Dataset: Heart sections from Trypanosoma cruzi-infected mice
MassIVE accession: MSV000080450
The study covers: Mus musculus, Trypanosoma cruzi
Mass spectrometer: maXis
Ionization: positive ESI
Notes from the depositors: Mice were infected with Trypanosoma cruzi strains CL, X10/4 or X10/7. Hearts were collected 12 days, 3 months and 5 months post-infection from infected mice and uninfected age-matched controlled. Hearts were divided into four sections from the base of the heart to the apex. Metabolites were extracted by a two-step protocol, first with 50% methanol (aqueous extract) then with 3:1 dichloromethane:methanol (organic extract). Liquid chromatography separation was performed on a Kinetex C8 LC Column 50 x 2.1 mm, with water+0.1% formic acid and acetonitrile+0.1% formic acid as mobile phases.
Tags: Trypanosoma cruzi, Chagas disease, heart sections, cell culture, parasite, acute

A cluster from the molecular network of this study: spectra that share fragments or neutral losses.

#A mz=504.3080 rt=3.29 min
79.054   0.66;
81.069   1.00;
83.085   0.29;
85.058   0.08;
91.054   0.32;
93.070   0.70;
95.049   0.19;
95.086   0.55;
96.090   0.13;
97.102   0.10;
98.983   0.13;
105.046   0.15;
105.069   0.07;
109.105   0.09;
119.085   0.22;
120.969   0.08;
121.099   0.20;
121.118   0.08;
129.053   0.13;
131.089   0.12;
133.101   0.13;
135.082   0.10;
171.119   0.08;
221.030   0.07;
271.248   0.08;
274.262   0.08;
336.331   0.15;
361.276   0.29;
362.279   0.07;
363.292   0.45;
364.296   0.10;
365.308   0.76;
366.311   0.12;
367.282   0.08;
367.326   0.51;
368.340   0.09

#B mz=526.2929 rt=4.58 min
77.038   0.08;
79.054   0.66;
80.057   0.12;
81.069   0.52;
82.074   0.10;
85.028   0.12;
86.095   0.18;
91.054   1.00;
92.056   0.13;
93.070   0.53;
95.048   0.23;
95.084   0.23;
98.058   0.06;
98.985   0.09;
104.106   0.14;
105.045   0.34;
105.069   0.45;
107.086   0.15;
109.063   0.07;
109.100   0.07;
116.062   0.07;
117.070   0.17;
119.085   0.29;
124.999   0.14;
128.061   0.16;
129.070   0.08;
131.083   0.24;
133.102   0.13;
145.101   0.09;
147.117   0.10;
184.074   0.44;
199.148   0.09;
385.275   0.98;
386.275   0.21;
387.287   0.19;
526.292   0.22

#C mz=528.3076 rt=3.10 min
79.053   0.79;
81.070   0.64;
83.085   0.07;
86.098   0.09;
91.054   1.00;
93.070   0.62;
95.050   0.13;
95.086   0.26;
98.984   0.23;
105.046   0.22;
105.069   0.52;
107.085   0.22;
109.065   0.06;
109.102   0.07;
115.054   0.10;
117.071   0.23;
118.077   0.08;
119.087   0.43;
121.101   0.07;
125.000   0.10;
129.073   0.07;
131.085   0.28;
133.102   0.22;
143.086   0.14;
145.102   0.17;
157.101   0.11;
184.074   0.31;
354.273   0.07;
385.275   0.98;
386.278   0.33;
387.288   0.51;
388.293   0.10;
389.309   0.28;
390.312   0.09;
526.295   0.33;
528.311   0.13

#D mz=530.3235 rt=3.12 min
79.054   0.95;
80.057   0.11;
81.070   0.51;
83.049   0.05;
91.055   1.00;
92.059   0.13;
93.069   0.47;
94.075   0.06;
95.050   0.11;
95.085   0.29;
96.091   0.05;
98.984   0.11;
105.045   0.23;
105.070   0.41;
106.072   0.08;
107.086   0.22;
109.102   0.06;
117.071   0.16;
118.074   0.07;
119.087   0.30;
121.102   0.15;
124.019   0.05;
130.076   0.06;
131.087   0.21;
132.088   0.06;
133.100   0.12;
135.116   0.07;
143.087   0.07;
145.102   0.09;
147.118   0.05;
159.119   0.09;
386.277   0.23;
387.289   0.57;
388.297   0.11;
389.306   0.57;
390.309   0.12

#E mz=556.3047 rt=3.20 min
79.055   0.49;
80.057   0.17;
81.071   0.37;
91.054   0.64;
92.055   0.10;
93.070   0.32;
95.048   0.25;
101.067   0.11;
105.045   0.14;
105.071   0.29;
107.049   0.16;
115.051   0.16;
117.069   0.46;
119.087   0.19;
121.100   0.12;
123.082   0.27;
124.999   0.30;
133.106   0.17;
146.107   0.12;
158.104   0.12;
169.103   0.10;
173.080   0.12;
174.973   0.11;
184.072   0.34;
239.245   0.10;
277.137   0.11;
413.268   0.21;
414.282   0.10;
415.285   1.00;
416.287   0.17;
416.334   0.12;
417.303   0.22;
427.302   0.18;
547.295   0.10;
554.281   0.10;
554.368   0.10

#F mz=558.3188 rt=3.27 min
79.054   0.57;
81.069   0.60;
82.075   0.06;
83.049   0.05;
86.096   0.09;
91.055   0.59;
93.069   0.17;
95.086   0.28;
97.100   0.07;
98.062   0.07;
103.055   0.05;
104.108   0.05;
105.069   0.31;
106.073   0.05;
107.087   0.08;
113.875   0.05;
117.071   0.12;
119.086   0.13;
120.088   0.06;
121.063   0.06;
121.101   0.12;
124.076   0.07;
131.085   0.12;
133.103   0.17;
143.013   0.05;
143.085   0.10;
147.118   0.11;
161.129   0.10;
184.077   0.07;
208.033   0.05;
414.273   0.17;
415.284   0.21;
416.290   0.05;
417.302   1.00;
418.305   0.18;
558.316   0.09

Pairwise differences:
C to D: +2.016, +H2
B to D: +4.031, +H4
D to F: +27.995, +CO
C to E: +27.997, +CO
A to C: +24.000, +C2

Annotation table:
D: [M+H]+ of LPE 22:4, C27H48NO7P (rule-based lipid annotation).
C: Main product ions: 91.054 C7H7+, 81.070 C6H9+, 79.053 C6H7+. Composition C27H47NO7P+; not identified further. Likely class: Glycerophospholipids.
B: Assigned ions: 385.275 C25H37O3+, 91.054 C7H7+, 79.054 C6H7+. Composition C27H45NO7P+; not identified further. Likely class: Glycerophospholipids.
F: Main product ions: 417.302 C26H41O4+, 119.086 C9H11+, 105.069 C8H9+, 95.086 C7H11+, 91.055 C7H7+, 79.054 C6H7+. Composition C28H49NO8P+; not identified further. Likely class: Glycerophospholipids.
E: Composition C28H47NO8P+; not identified further. Likely class: Glycerophospholipids.
A: Fragments are those of a lysophosphatidylethanolamine. Mass fits LPE 20:3, C25H46NO7P, as [M+H]+.
